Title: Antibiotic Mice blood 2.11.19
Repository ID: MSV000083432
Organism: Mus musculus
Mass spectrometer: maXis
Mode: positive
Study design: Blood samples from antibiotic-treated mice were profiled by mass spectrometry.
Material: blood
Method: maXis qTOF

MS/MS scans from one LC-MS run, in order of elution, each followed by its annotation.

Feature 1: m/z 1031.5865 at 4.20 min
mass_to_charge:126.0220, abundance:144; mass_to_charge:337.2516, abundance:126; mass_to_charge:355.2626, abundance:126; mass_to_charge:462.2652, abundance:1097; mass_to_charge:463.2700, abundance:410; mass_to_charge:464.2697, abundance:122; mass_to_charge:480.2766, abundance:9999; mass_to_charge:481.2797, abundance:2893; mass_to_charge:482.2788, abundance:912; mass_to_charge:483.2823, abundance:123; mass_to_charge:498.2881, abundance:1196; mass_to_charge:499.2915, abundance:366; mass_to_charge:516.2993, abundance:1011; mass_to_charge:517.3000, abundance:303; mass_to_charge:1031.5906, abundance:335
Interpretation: The ion is C52H91N2O14S2+. Estimated probability 1.00.
Ranked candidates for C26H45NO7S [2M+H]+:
taurohyocholic acid, CC(CCC(=O)NCCS(=O)(=O)O)C1CCC2C3C(O)C(O)C4CC(O)CCC4(C)C3CCC12C (0.30)
none of these (0.70)

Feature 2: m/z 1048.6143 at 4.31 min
mass_to_charge:337.2452, abundance:381; mass_to_charge:462.2648, abundance:2651; mass_to_charge:464.2780, abundance:557; mass_to_charge:478.2684, abundance:581; mass_to_charge:480.2228, abundance:967; mass_to_charge:480.2805, abundance:9999; mass_to_charge:481.2808, abundance:3945; mass_to_charge:482.2831, abundance:1211; mass_to_charge:498.2916, abundance:2114; mass_to_charge:499.2963, abundance:845; mass_to_charge:500.2995, abundance:801; mass_to_charge:514.2749, abundance:1055; mass_to_charge:516.3054, abundance:1811; mass_to_charge:517.3153, abundance:723; mass_to_charge:518.3030, abundance:483; mass_to_charge:532.2937, abundance:410; mass_to_charge:533.3255, abundance:893; mass_to_charge:538.2492, abundance:513; mass_to_charge:538.2811, abundance:1694; mass_to_charge:669.0916, abundance:405; mass_to_charge:1031.6072, abundance:1343; mass_to_charge:1032.5786, abundance:923, label:C51H90N3O14S2+ (loss of CH4)
Interpretation: The ion is C52H94N3O14S2+. This ion alone may not settle the call. Estimated probability 0.95.

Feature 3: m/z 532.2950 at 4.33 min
mass_to_charge:126.0214, abundance:9999, label:C2H8NO3S+; mass_to_charge:159.1189, abundance:2441, label:C9H19S+; mass_to_charge:185.1312, abundance:1417, label:C14H17+; mass_to_charge:197.1321, abundance:2306, label:C15H17+; mass_to_charge:199.1465, abundance:2822, label:C15H19+; mass_to_charge:208.0624, abundance:1692; mass_to_charge:213.1623, abundance:2054, label:C16H21+; mass_to_charge:224.0591, abundance:2605, label:C7H14NO5S+; mass_to_charge:225.1261, abundance:1446, label:C16H17O+; mass_to_charge:227.1778, abundance:1504, label:C17H23+; mass_to_charge:253.1948, abundance:5346, label:C19H25+; mass_to_charge:307.2392, abundance:4714, label:C23H31+; mass_to_charge:335.2355, abundance:5952, label:C24H31O+; mass_to_charge:336.2389, abundance:1754; mass_to_charge:337.2519, abundance:2595; mass_to_charge:353.2460, abundance:1407, label:C24H33O2+; mass_to_charge:355.2629, abundance:1382; mass_to_charge:460.2505, abundance:2839, label:C26H38NO4S+ (loss of H8O4); mass_to_charge:462.2674, abundance:2315; mass_to_charge:478.2615, abundance:9574, label:C26H40NO5S+ (loss of 3 H2O); mass_to_charge:479.2657, abundance:3464; mass_to_charge:480.2685, abundance:1861
Interpretation: C26H46NO8S+; most likely C26H45NO8S as [M+H]+. No structure assigned. Estimated probability 0.93.
Ranked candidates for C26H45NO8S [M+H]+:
CC(CC(O)C(=O)NCCS(=O)(=O)O)C1CC(O)C2C3C(O)CC4CC(O)CCC4(C)C3CCC12C (0.09)
CC(CC(O)C(=O)NCCS(=O)(=O)O)C1CCC2C3C(O)C(O)C4CC(O)CCC4(C)C3CCC12C (in silico) (0.08)
none of these (0.83)

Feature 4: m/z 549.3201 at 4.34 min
mass_to_charge:126.0208, abundance:1703, label:C2H8NO3S+; mass_to_charge:143.0893, abundance:599, label:C8H15S+; mass_to_charge:159.1176, abundance:1068, label:C12H15+; mass_to_charge:197.1306, abundance:1103, label:C15H17+; mass_to_charge:199.1485, abundance:922, label:C15H19+; mass_to_charge:213.1643, abundance:666; mass_to_charge:224.0544, abundance:686; mass_to_charge:225.1293, abundance:591; mass_to_charge:229.1927, abundance:646; mass_to_charge:250.0760, abundance:638, label:C9H16NO5S+; mass_to_charge:253.1987, abundance:1111, label:C16H29S+; mass_to_charge:283.2382, abundance:796, label:C16H31N2O2+; mass_to_charge:307.2420, abundance:3027; mass_to_charge:325.2454, abundance:670, label:C18H33N2O3+; mass_to_charge:335.2354, abundance:2231; mass_to_charge:350.1417, abundance:891; mass_to_charge:353.2469, abundance:950; mass_to_charge:460.2514, abundance:1680, label:C26H38NO4S+ (loss of H11NO4); mass_to_charge:478.2608, abundance:9999, label:C26H40NO5S+ (loss of H9NO3); mass_to_charge:479.2672, abundance:2341; mass_to_charge:480.2626, abundance:623; mass_to_charge:496.2711, abundance:891, label:C26H42NO6S+ (loss of 2 H2O + NH3)
Interpretation: C26H49N2O8S+; most likely C26H45NO8S as [M+NH4]+. No structure assigned. Estimated probability 0.91.
Ranked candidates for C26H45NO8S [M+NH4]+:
CC(CC(O)C(=O)NCCS(=O)(=O)O)C1CCC2C3C(O)CC4CC(O)CCC4(C)C3CC(O)C12C (0.27)
CC(CC(O)C(=O)NCCS(=O)(=O)O)C1CC(O)C2C3C(O)CC4CC(O)CCC4(C)C3CCC12C (0.06)
none of these (0.67)

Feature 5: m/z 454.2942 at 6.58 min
mass_to_charge:85.1005, abundance:249; mass_to_charge:89.0582, abundance:253; mass_to_charge:95.0837, abundance:301; mass_to_charge:98.9863, abundance:561; mass_to_charge:103.0731, abundance:238; mass_to_charge:111.1071, abundance:249; mass_to_charge:127.1456, abundance:245; mass_to_charge:155.0159, abundance:513; mass_to_charge:167.1418, abundance:264; mass_to_charge:173.0241, abundance:468; mass_to_charge:184.0760, abundance:509; mass_to_charge:216.0653, abundance:297; mass_to_charge:239.2350, abundance:264; mass_to_charge:240.2458, abundance:256; mass_to_charge:282.2774, abundance:2788, label:C18H36NO+; mass_to_charge:283.2788, abundance:1212; mass_to_charge:307.1686, abundance:245; mass_to_charge:313.2012, abundance:264; mass_to_charge:313.2737, abundance:9999, label:C19H37O3+; mass_to_charge:314.2793, abundance:2023; mass_to_charge:315.2784, abundance:242; mass_to_charge:339.1755, abundance:260
Interpretation: The ion is C21H45NO7P+. Likely class: Glycerophospholipids. Estimated probability 1.00.

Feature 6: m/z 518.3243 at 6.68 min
mass_to_charge:86.0973, abundance:593, label:C5H12N+; mass_to_charge:104.1071, abundance:6552, label:C5H14NO+; mass_to_charge:105.1093, abundance:327; mass_to_charge:124.9987, abundance:301; mass_to_charge:146.9833, abundance:2939; mass_to_charge:162.9454, abundance:454; mass_to_charge:180.9578, abundance:221; mass_to_charge:184.0743, abundance:2768; mass_to_charge:198.9715, abundance:550; mass_to_charge:216.9792, abundance:694; mass_to_charge:228.9801, abundance:239; mass_to_charge:308.9504, abundance:282; mass_to_charge:313.2753, abundance:2697, label:C19H37O3+; mass_to_charge:314.2795, abundance:405; mass_to_charge:334.9581, abundance:363; mass_to_charge:415.2280, abundance:374; mass_to_charge:449.1938, abundance:210; mass_to_charge:459.2505, abundance:9999, label:C21H41NaO7P+ (loss of C3H9N); mass_to_charge:460.2537, abundance:2766; mass_to_charge:478.3324, abundance:788, label:C24H49NO6P+ (loss of HNaO); mass_to_charge:479.3368, abundance:550; mass_to_charge:518.3241, abundance:745, label:C24H50NNaO7P+ precursor
Interpretation: Lipid LPC 16:0 (C24H50NO7P, [M+Na]+); chains and positions are not fixed. Estimated probability 0.94.

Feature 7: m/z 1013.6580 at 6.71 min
mass_to_charge:47.9805, abundance:602; mass_to_charge:86.0939, abundance:578; mass_to_charge:104.1068, abundance:5234, label:C5H14NO+; mass_to_charge:169.0995, abundance:483; mass_to_charge:184.0123, abundance:522; mass_to_charge:184.0712, abundance:3562; mass_to_charge:199.1068, abundance:467; mass_to_charge:356.2430, abundance:475; mass_to_charge:459.2387, abundance:807; mass_to_charge:496.3438, abundance:5693; mass_to_charge:497.3364, abundance:1219; mass_to_charge:510.3610, abundance:562; mass_to_charge:518.2415, abundance:689; mass_to_charge:518.3263, abundance:9999; mass_to_charge:519.3288, abundance:4694; mass_to_charge:520.3436, abundance:1306; mass_to_charge:521.3516, abundance:855; mass_to_charge:522.3095, abundance:618; mass_to_charge:522.3572, abundance:1876; mass_to_charge:523.3605, abundance:807; mass_to_charge:643.4106, abundance:475; mass_to_charge:1013.6658, abundance:3166
Interpretation: The ion is C48H100N2NaO14P2+. Estimated probability 0.96.

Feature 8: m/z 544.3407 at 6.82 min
mass_to_charge:86.0946, abundance:928, label:C5H12N+; mass_to_charge:95.0892, abundance:446; mass_to_charge:104.1077, abundance:9052, label:C5H14NO+; mass_to_charge:125.0010, abundance:1184; mass_to_charge:135.1170, abundance:482, label:C10H15+; mass_to_charge:146.9850, abundance:3840, label:C4H4O4P+; mass_to_charge:173.0270, abundance:513; mass_to_charge:175.1212, abundance:452; mass_to_charge:184.0746, abundance:8359; mass_to_charge:185.0841, abundance:513; mass_to_charge:185.1094, abundance:488; mass_to_charge:203.1768, abundance:500; mass_to_charge:216.9823, abundance:867; mass_to_charge:240.0485, abundance:446; mass_to_charge:339.2281, abundance:494; mass_to_charge:339.2915, abundance:1715; mass_to_charge:340.2995, abundance:598; mass_to_charge:361.2569, abundance:494; mass_to_charge:485.2641, abundance:9999, label:C23H43NaO7P+ (loss of C3H9N); mass_to_charge:486.2713, abundance:3083; mass_to_charge:487.3087, abundance:525; mass_to_charge:544.3472, abundance:751
Interpretation: C26H52NNaO7P+; most likely C26H52NO7P as [M+Na]+. No structure assigned. Likely class: Glycerophospholipids. Estimated probability 0.97.

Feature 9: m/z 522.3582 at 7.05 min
mass_to_charge:75.0566, abundance:383; mass_to_charge:86.0973, abundance:902, label:C5H12N+; mass_to_charge:97.0640, abundance:443, label:C6H9O+; mass_to_charge:98.9860, abundance:334; mass_to_charge:104.1070, abundance:1985, label:C5H14NO+; mass_to_charge:105.0845, abundance:399; mass_to_charge:125.0004, abundance:1104, label:C2H6O4P+; mass_to_charge:147.1177, abundance:323; mass_to_charge:159.0675, abundance:394; mass_to_charge:162.1352, abundance:323; mass_to_charge:184.0731, abundance:9999; mass_to_charge:185.0766, abundance:929; mass_to_charge:186.0794, abundance:388; mass_to_charge:188.0227, abundance:345; mass_to_charge:191.1016, abundance:334; mass_to_charge:253.0675, abundance:416; mass_to_charge:258.1077, abundance:448, label:C8H21NO6P+; mass_to_charge:479.3586, abundance:350
Interpretation: The ion is C26H53NO7P+. Likely class: Glycerophospholipids. Estimated probability 1.00.

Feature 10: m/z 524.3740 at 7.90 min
mass_to_charge:102.0899, abundance:503, label:C5H12NO+; mass_to_charge:104.1053, abundance:2441, label:C5H14NO+; mass_to_charge:125.0011, abundance:535, label:C2H6O4P+; mass_to_charge:166.0579, abundance:527; mass_to_charge:184.0748, abundance:9999; mass_to_charge:185.0772, abundance:1865; mass_to_charge:239.9997, abundance:551; mass_to_charge:251.0948, abundance:535; mass_to_charge:283.2592, abundance:478; mass_to_charge:313.2151, abundance:600, label:C14H34O5P+; mass_to_charge:320.2603, abundance:527; mass_to_charge:339.2919, abundance:624; mass_to_charge:524.3755, abundance:754, label:C26H55NO7P+ precursor
Interpretation: The ion is C26H55NO7P+. Likely class: Glycerophospholipids. Estimated probability 1.00.

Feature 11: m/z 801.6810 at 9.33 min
mass_to_charge:184.0745, abundance:2732; mass_to_charge:186.0802, abundance:134; mass_to_charge:383.3316, abundance:373; mass_to_charge:401.3440, abundance:9999, label:C27H45O2+; mass_to_charge:402.3460, abundance:2524; mass_to_charge:403.3558, abundance:365
Interpretation: The ion is C54H89O4+. Estimated probability 1.00.

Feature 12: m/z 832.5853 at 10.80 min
mass_to_charge:83.0889, abundance:508; mass_to_charge:86.0912, abundance:461; mass_to_charge:107.0869, abundance:453, label:C8H11+; mass_to_charge:146.9483, abundance:524, label:C3O5P+; mass_to_charge:146.9818, abundance:962; mass_to_charge:184.0756, abundance:9999; mass_to_charge:185.0798, abundance:1087; mass_to_charge:227.0182, abundance:532; mass_to_charge:266.0009, abundance:790; mass_to_charge:283.9908, abundance:641; mass_to_charge:293.2047, abundance:532; mass_to_charge:350.2792, abundance:508, label:C18H41NO3P+; mass_to_charge:383.3457, abundance:516; mass_to_charge:649.5099, abundance:516; mass_to_charge:773.4698, abundance:453; mass_to_charge:773.5331, abundance:1016; mass_to_charge:774.5325, abundance:852; mass_to_charge:830.5841, abundance:524
Interpretation: C48H83NO8P+; most likely C48H82NO8P as [M+H]+. No structure assigned. Likely class: Glycerophospholipids. Estimated probability 1.00.
